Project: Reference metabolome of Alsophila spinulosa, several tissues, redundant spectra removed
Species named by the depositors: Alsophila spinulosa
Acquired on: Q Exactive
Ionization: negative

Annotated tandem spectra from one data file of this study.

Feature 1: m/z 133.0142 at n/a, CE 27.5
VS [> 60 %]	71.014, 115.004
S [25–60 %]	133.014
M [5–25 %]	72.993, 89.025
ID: Fragment formulas: 115.004 C4H3O4-, 89.025 C3H5O3-, 72.993 C2HO3-, 71.014 C3H3O2-. Composition C4H5O5-; not identified further. Class: Hydroxy acids and derivatives.

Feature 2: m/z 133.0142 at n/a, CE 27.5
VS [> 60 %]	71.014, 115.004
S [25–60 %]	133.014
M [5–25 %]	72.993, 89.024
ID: Fragments: 115.004 C4H3O4-, 71.014 C3H3O2-. Composition C4H5O5-; not identified further. Class: Hydroxy acids and derivatives.

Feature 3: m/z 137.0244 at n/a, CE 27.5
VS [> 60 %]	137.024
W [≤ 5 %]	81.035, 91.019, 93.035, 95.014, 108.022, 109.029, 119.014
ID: Fragments: 109.029 C6H5O2-, 95.014 C5H3O2-, 93.035 C6H5O-, 81.035 C5H5O-. Composition C7H5O3-; not identified further. Class: Organooxygen compounds.

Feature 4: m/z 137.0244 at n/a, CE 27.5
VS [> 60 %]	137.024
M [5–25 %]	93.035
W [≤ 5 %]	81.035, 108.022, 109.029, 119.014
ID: Fragment formulas: 109.029 C6H5O2-, 93.035 C6H5O-, 81.035 C5H5O-. Composition C7H5O3-; not identified further.

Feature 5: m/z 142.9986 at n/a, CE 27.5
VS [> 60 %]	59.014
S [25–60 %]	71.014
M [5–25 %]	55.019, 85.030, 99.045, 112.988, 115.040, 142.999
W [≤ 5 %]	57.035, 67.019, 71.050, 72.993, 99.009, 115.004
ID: Main product ions: 112.988 C4HO4-, 72.993 C2HO3-, 71.014 C3H3O2-, 59.014 C2H3O2-, 55.019 C3H3O-. Likely formula C5H4O5 ([M-H]-, ion C5H3O5-).
Chance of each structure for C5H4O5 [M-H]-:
  0.16 3-formyl-2,4-dioxobutanoic acid, O=CC(C=O)C(=O)C(=O)O
  0.13 2-acetyl-1,3-dioxolane-4,5-dione, CC(=O)C1OC(=O)C(=O)O1
  0.06 2,4,5-trioxopentanoic acid, O=CC(=O)CC(=O)C(=O)O
  0.65 none of these

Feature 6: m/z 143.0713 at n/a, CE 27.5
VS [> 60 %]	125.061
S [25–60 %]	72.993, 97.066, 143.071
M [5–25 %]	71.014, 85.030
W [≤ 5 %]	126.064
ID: Fragments: 125.061 C7H9O2-, 97.066 C6H9O-, 85.030 C4H5O2-, 72.993 C2HO3-, 71.014 C3H3O2-. Composition C7H11O3-; not identified further.

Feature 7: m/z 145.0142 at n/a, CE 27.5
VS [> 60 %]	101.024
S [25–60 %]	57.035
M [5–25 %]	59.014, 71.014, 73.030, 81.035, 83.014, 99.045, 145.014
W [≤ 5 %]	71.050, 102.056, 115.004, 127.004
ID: Fragment formulas: 101.024 C4H5O3-, 73.030 C3H5O2-, 57.035 C3H5O-. Likely formula C5H6O5 ([M-H]-, ion C5H5O5-).
Chance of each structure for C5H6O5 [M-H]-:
  0.38 Alpha-ketoglutaric acid, O=C(O)CCC(=O)C(=O)O
  0.06 2-(carboxymethyl)oxirane-2-carboxylic acid, O=C(O)CC1(C(=O)O)CO1
  0.04 5-hydroxy-2,4-dioxopentanoic acid, O=C(CO)CC(=O)C(=O)O
  0.04 oxetane-2,3-dicarboxylic acid, O=C(O)C1COC1C(=O)O
  0.48 none of these

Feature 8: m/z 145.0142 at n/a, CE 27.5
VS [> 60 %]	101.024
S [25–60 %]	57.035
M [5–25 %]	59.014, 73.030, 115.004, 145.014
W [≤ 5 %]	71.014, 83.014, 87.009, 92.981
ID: Assigned ions: 101.024 C4H5O3-, 57.035 C3H5O-. Likely formula C5H6O5 ([M-H]-, ion C5H5O5-).
Chance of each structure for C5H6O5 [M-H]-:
  0.38 Alpha-ketoglutaric acid, O=C(O)CCC(=O)C(=O)O
  0.06 2-(carboxymethyl)oxirane-2-carboxylic acid, O=C(O)CC1(C(=O)O)CO1
  0.04 5-hydroxy-2,4-dioxopentanoic acid, O=C(CO)CC(=O)C(=O)O
  0.04 oxetane-2,3-dicarboxylic acid, O=C(O)C1COC1C(=O)O
  0.48 none of these

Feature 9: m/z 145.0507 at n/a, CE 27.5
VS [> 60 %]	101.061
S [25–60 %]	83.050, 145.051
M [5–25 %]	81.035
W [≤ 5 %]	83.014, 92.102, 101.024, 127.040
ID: Assigned ions: 101.061 C5H9O2-, 83.050 C5H7O-, 81.035 C5H5O-. Composition C6H9O4-; not identified further. Class: Fatty Acyls.

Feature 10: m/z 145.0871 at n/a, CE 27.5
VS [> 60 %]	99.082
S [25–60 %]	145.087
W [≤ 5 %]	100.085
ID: Composition C7H13O3-; not identified further.

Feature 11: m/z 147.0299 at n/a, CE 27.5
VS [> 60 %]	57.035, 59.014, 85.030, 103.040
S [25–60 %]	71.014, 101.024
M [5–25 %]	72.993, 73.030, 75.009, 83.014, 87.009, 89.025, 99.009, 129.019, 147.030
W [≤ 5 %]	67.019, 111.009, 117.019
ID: Main product ions: 103.040 C4H7O3-, 59.014 C2H3O2-, 57.035 C3H5O-. Composition C5H7O5-; not identified further.

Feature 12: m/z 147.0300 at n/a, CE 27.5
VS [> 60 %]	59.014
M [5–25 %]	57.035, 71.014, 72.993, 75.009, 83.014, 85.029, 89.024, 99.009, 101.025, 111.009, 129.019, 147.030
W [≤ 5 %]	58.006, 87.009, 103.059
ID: Peaks explained: 75.009 C2H3O3-, 71.014 C3H3O2-, 59.014 C2H3O2-. Composition C5H7O5-; not identified further.

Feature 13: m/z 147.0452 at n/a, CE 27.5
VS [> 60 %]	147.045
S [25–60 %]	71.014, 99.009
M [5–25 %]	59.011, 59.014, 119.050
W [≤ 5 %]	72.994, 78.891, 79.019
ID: Main product ions: 119.050 C8H7O-, 79.019 C5H3O-, 71.014 C3H3O2-, 59.014 C2H3O2-. Composition C9H7O2-; not identified further.

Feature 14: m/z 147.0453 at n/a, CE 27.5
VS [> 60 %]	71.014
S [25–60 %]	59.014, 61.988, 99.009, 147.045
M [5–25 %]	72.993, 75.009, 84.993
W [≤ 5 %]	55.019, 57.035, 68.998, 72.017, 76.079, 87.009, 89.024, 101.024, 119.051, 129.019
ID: Fragments: 71.014 C3H3O2-, 59.014 C2H3O2-, 55.019 C3H3O-. Composition C9H7O2-; not identified further.

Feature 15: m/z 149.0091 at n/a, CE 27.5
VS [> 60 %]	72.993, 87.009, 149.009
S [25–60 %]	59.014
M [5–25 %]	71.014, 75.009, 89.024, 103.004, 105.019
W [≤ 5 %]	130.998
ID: Fragments: 87.009 C3H3O3-, 72.993 C2HO3-, 59.014 C2H3O2-. [M-H]- of Tartaric acid (C4H6O6); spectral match. O=C(O)C(O)C(O)C(=O)O A positional isomer or stereoisomer could give the same spectrum.

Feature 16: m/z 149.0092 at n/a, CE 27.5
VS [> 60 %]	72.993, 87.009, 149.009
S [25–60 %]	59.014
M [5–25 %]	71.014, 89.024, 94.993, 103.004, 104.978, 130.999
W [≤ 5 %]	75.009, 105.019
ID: Peaks explained: 130.999 C4H3O5-, 105.019 C3H5O4-, 103.004 C3H3O4-, 87.009 C3H3O3-, 72.993 C2HO3-, 59.014 C2H3O2-. Neutral formula C4H6O6 ([M-H]-); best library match Tartaric acid, SMILES O=C(O)C(O)C(O)C(=O)O. No standard was run, so an isomer is possible.

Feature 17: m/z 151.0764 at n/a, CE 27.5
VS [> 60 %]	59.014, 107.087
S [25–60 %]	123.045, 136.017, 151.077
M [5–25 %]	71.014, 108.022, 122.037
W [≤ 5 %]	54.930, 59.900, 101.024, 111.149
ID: Assigned ions: 123.045 C7H7O2-, 107.087 C8H11-, 71.014 C3H3O2-, 59.014 C2H3O2-. Likely formula C9H12O2 ([M-H]-, ion C9H11O2-).

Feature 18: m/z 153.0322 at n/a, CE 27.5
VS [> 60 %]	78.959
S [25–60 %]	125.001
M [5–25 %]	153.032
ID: Main product ions: 125.001 C2H6O4P-, 78.959 O3P-. Likely formula C4H11O4P ([M-H]-, ion C4H10O4P-).
Chance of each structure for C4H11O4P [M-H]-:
  0.22 Diethyl hydrogen phosphate, CCOP(=O)(O)OCC
  0.78 none of these

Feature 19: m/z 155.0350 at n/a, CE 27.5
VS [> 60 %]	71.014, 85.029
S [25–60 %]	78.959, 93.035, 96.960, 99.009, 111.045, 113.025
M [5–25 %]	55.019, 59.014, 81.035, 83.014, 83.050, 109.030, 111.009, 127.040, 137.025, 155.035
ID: Main product ions: 113.025 C5H5O3-, 85.029 C4H5O2-, 71.014 C3H3O2-. Composition C7H7O4-; not identified further.

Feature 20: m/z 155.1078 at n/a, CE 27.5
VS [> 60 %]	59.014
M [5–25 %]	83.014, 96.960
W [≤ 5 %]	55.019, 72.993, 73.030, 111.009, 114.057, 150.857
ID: Main product ions: 83.014 C4H3O2-, 59.014 C2H3O2-. Composition C9H15O2-; not identified further.

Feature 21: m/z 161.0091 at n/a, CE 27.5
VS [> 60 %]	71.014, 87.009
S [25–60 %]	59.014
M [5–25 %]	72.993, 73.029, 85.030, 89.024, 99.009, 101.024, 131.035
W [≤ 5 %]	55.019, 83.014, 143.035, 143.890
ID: Peaks explained: 99.009 C4H3O3-, 87.009 C3H3O3-, 73.029 C3H5O2-, 72.993 C2HO3-, 71.014 C3H3O2-, 59.014 C2H3O2-. Likely formula C5H6O6 ([M-H]-, ion C5H5O6-).

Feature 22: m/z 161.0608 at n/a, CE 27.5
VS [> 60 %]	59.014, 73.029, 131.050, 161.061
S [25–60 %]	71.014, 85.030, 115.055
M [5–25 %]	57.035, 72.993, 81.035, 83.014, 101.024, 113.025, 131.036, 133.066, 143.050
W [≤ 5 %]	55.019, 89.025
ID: Composition C10H9O2-; not identified further.

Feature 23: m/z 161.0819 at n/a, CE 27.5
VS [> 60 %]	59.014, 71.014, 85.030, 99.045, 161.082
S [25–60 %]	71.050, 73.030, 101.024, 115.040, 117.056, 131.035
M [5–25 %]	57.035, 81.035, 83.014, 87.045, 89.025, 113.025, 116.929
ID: Assigned ions: 99.045 C5H7O2-, 85.030 C4H5O2-, 71.014 C3H3O2-. Composition C7H13O4-; not identified further.

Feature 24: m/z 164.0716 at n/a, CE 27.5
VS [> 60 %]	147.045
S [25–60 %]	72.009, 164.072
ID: Peaks explained: 147.045 C9H7O2-, 72.009 C2H2NO2-. [M-H]- of C9H11NO2: Phenylalanine, NC(Cc1ccccc1)C(=O)O. Class: Carboxylic acids and derivatives.
Chance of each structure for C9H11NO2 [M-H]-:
  0.97 Phenylalanine, NC(Cc1ccccc1)C(=O)O
  0.03 none of these

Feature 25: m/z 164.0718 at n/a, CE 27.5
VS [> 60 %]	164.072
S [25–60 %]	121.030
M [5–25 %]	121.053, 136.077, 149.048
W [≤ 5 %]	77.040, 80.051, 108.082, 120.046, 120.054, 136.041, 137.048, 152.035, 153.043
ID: Assigned ions: 136.077 C8H10NO-, 121.030 C7H5O2-, 108.082 C7H10N-, 80.051 C5H6N-. Likely formula C9H11NO2 ([M-H]-, ion C9H10NO2-).

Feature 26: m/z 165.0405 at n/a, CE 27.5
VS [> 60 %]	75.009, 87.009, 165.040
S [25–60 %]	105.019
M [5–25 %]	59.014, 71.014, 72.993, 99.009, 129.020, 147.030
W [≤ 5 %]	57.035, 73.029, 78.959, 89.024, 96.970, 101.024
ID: Peaks explained: 87.009 C3H3O3-, 75.009 C2H3O3-. Composition C5H9O6-; not identified further. Class: Organooxygen compounds.

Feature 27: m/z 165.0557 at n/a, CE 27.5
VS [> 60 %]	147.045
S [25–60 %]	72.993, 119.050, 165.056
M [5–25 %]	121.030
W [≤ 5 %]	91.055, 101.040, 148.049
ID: Assigned ions: 147.045 C9H7O2-, 119.050 C8H7O-. 3-phenyllactic acid, C9H10O3, [M-H]-, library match (level 2). SMILES O=C(O)C(O)Cc1ccccc1

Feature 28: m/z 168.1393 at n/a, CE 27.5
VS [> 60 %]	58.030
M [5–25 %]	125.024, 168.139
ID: Likely formula C10H19NO ([M-H]-, ion C10H18NO-).

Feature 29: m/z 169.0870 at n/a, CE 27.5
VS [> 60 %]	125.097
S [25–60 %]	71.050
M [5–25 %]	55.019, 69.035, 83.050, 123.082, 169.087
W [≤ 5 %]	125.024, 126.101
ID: Assigned ions: 125.097 C8H13O-, 123.082 C8H11O-, 83.050 C5H7O-, 71.050 C4H7O-, 69.035 C4H5O-, 55.019 C3H3O-. The ion is best explained as C9H13O3-.
